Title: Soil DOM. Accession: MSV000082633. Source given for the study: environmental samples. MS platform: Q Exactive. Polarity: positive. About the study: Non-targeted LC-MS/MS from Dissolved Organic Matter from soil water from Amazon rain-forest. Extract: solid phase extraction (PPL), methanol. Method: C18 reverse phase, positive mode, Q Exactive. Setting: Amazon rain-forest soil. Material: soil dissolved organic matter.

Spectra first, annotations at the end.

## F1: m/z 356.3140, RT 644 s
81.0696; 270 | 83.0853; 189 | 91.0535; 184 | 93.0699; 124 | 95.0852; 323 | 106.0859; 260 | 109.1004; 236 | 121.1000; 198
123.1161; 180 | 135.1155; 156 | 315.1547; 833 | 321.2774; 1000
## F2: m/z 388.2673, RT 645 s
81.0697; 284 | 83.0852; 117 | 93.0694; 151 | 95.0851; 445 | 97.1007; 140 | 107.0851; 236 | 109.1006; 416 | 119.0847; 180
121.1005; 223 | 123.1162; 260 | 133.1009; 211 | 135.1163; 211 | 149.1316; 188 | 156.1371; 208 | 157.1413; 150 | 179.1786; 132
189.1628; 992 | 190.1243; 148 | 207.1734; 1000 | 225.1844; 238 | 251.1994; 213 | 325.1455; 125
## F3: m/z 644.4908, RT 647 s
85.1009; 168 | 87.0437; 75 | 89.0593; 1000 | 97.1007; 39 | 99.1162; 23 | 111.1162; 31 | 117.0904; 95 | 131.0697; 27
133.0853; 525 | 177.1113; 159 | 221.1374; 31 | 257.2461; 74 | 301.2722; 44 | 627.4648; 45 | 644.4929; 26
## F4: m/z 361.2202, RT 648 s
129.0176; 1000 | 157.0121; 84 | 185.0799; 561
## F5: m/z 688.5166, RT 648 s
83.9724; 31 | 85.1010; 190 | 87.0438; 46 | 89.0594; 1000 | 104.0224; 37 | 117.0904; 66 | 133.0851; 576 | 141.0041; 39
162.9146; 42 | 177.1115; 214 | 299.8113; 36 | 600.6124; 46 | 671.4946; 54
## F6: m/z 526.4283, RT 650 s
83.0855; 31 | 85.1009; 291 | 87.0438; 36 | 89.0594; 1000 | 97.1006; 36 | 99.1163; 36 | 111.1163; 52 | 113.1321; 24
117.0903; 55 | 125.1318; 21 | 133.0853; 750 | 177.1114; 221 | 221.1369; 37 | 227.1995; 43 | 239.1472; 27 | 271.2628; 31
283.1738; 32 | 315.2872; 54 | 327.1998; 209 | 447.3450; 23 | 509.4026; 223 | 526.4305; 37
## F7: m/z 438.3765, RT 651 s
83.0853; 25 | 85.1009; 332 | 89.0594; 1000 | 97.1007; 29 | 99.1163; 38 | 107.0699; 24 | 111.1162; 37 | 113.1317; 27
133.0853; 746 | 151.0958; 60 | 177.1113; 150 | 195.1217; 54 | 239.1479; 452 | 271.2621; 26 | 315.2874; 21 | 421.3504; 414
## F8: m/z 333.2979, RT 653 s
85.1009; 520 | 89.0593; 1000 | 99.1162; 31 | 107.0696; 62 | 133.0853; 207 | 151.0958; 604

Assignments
F1 (356.3140): The ion is C21H42NO3+.
Peak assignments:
- m/z 321.2774 C21H37O2+ (H2O + NH3 lost)
- m/z 135.1155 C10H15+
- m/z 123.1161 C9H15+
- m/z 121.1000 C9H13+
- m/z 109.1004 C8H13+
- m/z 95.0852 C7H11+
- m/z 93.0699 C7H9+
- m/z 91.0535 C7H7+
- m/z 83.0853 C6H11+
- m/z 81.0696 C6H9+
F2 (388.2673): The ion is C20H38NO6+.
Peak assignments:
- m/z 251.1994 C16H27O2+
- m/z 225.1844 C14H25O2+
- m/z 207.1734 C14H23O+
- m/z 189.1628 C14H21+
- m/z 179.1786 C13H23+
- m/z 156.1371 C9H18NO+
- m/z 149.1316 C11H17+
- m/z 135.1163 C10H15+
- m/z 133.1009 C10H13+
- m/z 123.1162 C9H15+
- m/z 121.1005 C9H13+
- m/z 119.0847 C9H11+
- m/z 109.1006 C8H13+
- m/z 107.0851 C8H11+
- m/z 97.1007 C7H13+
- m/z 95.0851 C7H11+
- m/z 93.0694 C7H9+
- m/z 83.0852 C6H11+
- m/z 81.0697 C6H9+
F3 (644.4908): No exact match. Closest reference: Polidocanol, CCCCCCCCCCCCOCCOCCOCCOCCOCCOCCOCCOCCOCCO ([M+NH4]+ 600.4681), shifted by +44.0262 (+C2H4O). 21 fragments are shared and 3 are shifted. Likely C32H66O11, observed as [M+NH4]+. The formula is firmer than the structure.
Peak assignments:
- m/z 644.4929 C32H70NO11+ precursor
- m/z 627.4648 C32H67O11+ (NH3 lost)
- m/z 301.2722 C18H37O3+
- m/z 257.2461 C16H33O2+
- m/z 221.1374 C10H21O5+
- m/z 177.1113 C8H17O4+
- m/z 133.0853 C6H13O3+
- m/z 131.0697 C6H11O3+
- m/z 117.0904 C6H13O2+
- m/z 111.1162 C8H15+
- m/z 99.1162 C7H15+
- m/z 97.1007 C7H13+
- m/z 89.0593 C4H9O2+
- m/z 87.0437 C4H7O2+
- m/z 85.1009 C6H13+
F4 (361.2202): Putatively Tributyl citrate (C18H32O7, [M+H]+): CCCCOC(=O)CC(O)(CC(=O)OCCCC)C(=O)OCCCC.
Peak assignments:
- m/z 185.0799 C9H13O4+
- m/z 157.0121 C6H5O5+
- m/z 129.0176 C5H5O4+
F5 (688.5166): C34H74NO12+; most likely C34H70O12 as [M+NH4]+. No structure assigned. Likely class: Organooxygen compounds.
Candidates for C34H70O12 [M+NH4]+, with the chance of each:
- CCCCCCCCCCCCOCCOCCOCCOCCOCCOCCOCCOCCOCCOCCOCCO: 0.46
- CCCCCCCCCCOCC(C)OCC(C)OCCOCCOCCOCCOCCOCCOCCOCCOCCO (in silico): 0.06
- other: 0.48
Peak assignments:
- m/z 177.1115 C8H17O4+
- m/z 133.0851 C6H13O3+
- m/z 117.0904 C6H13O2+
- m/z 89.0594 C4H9O2+
- m/z 87.0438 C4H7O2+
- m/z 85.1010 C6H13+
F6 (526.4283): C27H60NO8+; most likely C27H56O8 as [M+NH4]+. No structure assigned.
Candidates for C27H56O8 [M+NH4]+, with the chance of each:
- CCCCCCCCCCCCCOCCOCCOCCOCCOCCOCCOCCO: 0.19
- CCCCCCCCCCCC(C)OCCOCCOCCOCCOCCOCCOCCO (in silico): 0.10
- other: 0.71
Peak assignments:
- m/z 526.4305 C27H60NO8+ precursor
- m/z 509.4026 C27H57O8+ (NH3 lost)
- m/z 327.1998 C14H31O8+
- m/z 227.1995 C14H27O2+
- m/z 117.0903 C6H13O2+
- m/z 111.1163 C8H15+
- m/z 85.1009 C6H13+
F7 (438.3765): C23H52NO6+; most likely C23H48O6 as [M+NH4]+. No structure assigned.
Candidates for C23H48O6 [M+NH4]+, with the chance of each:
- 2-[2-[2-[2-(2-tridecoxyethoxy)ethoxy]ethoxy]ethoxy]ethanol, CCCCCCCCCCCCCOCCOCCOCCOCCOCCO: 0.30
- other: 0.70
Peak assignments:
- m/z 421.3504 C23H49O6+ (NH3 lost)
- m/z 239.1479 C10H23O6+
- m/z 195.1217 C8H19O5+
- m/z 151.0958 C6H15O4+
- m/z 85.1009 C6H13+
F8 (333.2979): The ion is C19H41O4+.
Peak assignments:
- m/z 151.0958 C6H15O4+
- m/z 107.0696 C4H11O3+
- m/z 85.1009 C6H13+
